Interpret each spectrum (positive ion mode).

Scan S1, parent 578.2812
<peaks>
70.066 ... 14 C4H8N+
72.081 ... 6 C4H10N+
84.081 ... 7 C5H10N+
86.096 ... 10 C5H12N+
110.071 ... 5 C5H8N3+
128.071 ... 5 C6H10NO2+
138.053 ... 10 C5H9NNaO2+
235.106 ... 5 C10H16N2NaO3+
237.121 ... 7 C10H18N2NaO3+
239.100 ... 6
267.095 ... 8
294.142 ... 8
334.174 ... 10
338.169 ... 13
437.204 ... 7
481.226 ... 16
560.268 ... 5 C25H39N5NaO8+
578.280 ... 100 precursor
</peaks>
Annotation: C25H41N5NaO9+; most likely C25H41N5O9 as [M+Na]+. No structure assigned. Estimated probability 0.90. RT = 2.0 min

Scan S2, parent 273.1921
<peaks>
70.065 ... 13 C4H8N+
72.081 ... 10 C4H10N+
84.081 ... 19 C5H10N+
86.060 ... 8 C4H8NO+
86.097 ... 24 C5H12N+
100.076 ... 14 C5H10NO+
110.071 ... 6 C5H8N3+
120.081 ... 6 C8H10N+
123.044 ... 16 C7H7O2+
142.097 ... 7 C6H12N3O+
160.108 ... 67 C6H14N3O2+
165.055 ... 25
168.138 ... 21 C10H18NO+
213.160 ... 9 C11H21N2O2+
214.144 ... 48 C11H20NO3+
215.148 ... 6
239.092 ... 40
273.192 ... 100 precursor
</peaks>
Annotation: C12H25N4O3+; most likely C12H24N4O3 as [M+H]+. No structure assigned. Likely class: Carboxylic acids and derivatives. Estimated probability 0.98. RT = 2.0 min.
Structure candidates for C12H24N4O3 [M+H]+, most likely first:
- CCC(C)C(NC(=O)CCCCNC(=N)N)C(=O)O (in silico): 15%
- CC(C)CC(NC(=O)CCCCNC(=N)N)C(=O)O (in silico): 3%
- other: 82%

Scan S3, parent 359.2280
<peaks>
69.070 ... 3
70.065 ... 4 C4H8N+
72.081 ... 5 C4H10N+
84.045 ... 3
84.081 ... 5 C5H10N+
86.097 ... 100 C5H12N+
87.100 ... 5
118.086 ... 4
131.118 ... 20 C6H15N2O+
183.113 ... 7 C9H15N2O2+
208.097 ... 3
225.123 ... 9 C11H17N2O3+
228.134 ... 16 C10H18N3O3+
229.118 ... 9 C10H17N2O4+
242.150 ... 25 C11H20N3O3+
243.153 ... 4
246.145 ... 6 C10H20N3O4+
301.211 ... 4
</peaks>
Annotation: C16H31N4O5+; most likely C16H30N4O5 as [M+H]+. No structure assigned. Estimated probability 0.98. RT = 2.0 min.
Structure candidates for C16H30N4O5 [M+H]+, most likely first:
- Ile-Gln-Val, CCC(C)C(N)C(=O)NC(CCC(N)=O)C(=O)NC(C(=O)O)C(C)C: 19%
- Leu-Gln-Val, CC(C)CC(N)C(=O)NC(CCC(N)=O)C(=O)NC(C(=O)O)C(C)C: 11%
- other: 70%

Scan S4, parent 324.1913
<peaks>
70.065 ... 11 C4H8N+
72.081 ... 7 C4H10N+
84.081 ... 16 C5H10N+
85.065 ... 13 C5H9O+
86.096 ... 16 C5H12N+
95.060 ... 8 C5H7N2+
110.071 ... 28 C5H8N3+
136.076 ... 8 C8H10NO+
152.082 ... 9 C7H10N3O+
156.077 ... 8 C6H10N3O2+
191.107 ... 10 C12H15O2+
209.117 ... 14 C12H17O3+
221.165 ... 8 C13H21N2O+
227.128 ... 27 C12H19O4+
236.176 ... 45 C13H22N3O+
278.185 ... 23 C15H24N3O2+
282.181 ... 21 C14H24N3O3+
324.191 ... 100 precursor
</peaks>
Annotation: Level 4: C16H25N3O4 | [M+H]+. RT = 2.0 min

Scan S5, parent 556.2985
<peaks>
70.065 ... 39 C4H8N+
72.081 ... 27 C4H10N+
74.060 ... 10 C3H8NO+
84.081 ... 3
86.097 ... 7 C5H12N+
110.071 ... 4 C5H8N3+
116.071 ... 17 C5H10NO2+
129.102 ... 2
136.076 ... 2
167.082 ... 3
191.070 ... 3
209.092 ... 13 C10H13N2O3+
213.123 ... 100 C10H17N2O3+
214.127 ... 11
227.103 ... 13 C10H15N2O4+
298.176 ... 2
326.170 ... 6 C15H24N3O5+
</peaks>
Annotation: C25H42N5O9+; most likely C25H41N5O9 as [M+H]+. No structure assigned. Estimated probability 0.99. RT = 2.0 min.
Structure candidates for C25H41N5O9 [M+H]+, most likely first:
- CC(=O)NC(C(=O)NC(C(=O)NC(C(=O)N1CCCC1C(=O)N1CCCC1C(=O)O)C(C)C)C(C)O)C(C)O (in silico): 20%
- other: 80%

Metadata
Organism: Mus musculus
MS platform: Q Exactive
Preparation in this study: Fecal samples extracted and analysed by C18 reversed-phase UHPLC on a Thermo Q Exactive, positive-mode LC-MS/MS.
Time: before sleep disruption
Medium: regular chow diet
Method: C18 RP UHPLC, Q Exactive, positive mode
Strain: C57BL/6N
Latitude and longitude as deposited: 42.06 N, 87.67 W
Material: feces
Treatment: sleep disruption
Study: ONR MouseStudy
Accession: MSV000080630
